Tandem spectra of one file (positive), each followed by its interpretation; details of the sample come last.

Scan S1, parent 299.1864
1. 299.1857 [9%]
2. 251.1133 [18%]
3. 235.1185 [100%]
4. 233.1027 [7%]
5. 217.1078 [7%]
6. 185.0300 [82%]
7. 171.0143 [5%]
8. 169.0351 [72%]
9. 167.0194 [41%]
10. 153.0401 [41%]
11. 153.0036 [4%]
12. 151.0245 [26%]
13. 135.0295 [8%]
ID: Not annotated. RT 15.7 min.

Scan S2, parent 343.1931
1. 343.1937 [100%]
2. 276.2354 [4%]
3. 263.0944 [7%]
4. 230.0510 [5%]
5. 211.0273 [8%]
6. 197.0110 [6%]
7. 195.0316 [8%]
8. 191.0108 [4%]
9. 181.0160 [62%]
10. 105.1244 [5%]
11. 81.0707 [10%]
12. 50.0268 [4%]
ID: Unknown. RT 15.7 min.

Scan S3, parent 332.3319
1. 332.3319 [100%] (precursor)
2. 240.2691 [24%] (C16H34N+ loss of C7H8)
3. 91.0550 [37%] (C7H7+)
4. 58.0661 [14%] (C3H8N+)
ID: Benzyl-dimethyl-tetradecylammonium, CCCCCCCCCCCCCC[N+](C)(C)Cc1ccccc1 or a close isomer (C23H42N, [M]+). Likely class: Benzene and substituted derivatives. (p = 0.97). RT 15.9 min.
Ranked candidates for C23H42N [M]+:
Benzyl-dimethyl-tetradecylammonium, CCCCCCCCCCCCCC[N+](C)(C)Cc1ccccc1 0.97
none of these 0.03

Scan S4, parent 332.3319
1. 332.3318 [100%] (precursor)
2. 240.2691 [24%] (C16H34N+ loss of C7H8)
3. 91.0549 [39%] (C7H7+)
4. 58.0660 [13%] (C3H8N+)
ID: Benzyl-dimethyl-tetradecylammonium, CCCCCCCCCCCCCC[N+](C)(C)Cc1ccccc1 or a close isomer (C23H42N, [M]+). (p = 0.97). RT 16.3 min.
Ranked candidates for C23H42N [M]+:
Benzyl-dimethyl-tetradecylammonium, CCCCCCCCCCCCCC[N+](C)(C)Cc1ccccc1 0.97
none of these 0.03

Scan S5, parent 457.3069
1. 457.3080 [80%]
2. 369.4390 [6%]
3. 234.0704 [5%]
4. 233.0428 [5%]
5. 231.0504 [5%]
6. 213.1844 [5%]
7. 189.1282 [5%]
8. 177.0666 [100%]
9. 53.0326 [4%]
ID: Unassigned. RT 16.5 min.

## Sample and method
Source: Pseudomonas plecoglossicida
Acquired on: Q Exactive
Preparation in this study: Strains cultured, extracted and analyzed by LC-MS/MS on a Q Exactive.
Sample: strain: YNA158
Data set: Tiny Earth JGI strains Batch 1
Keywords: Tiny Earth, JGI, Antibiotic Discovery
Accession: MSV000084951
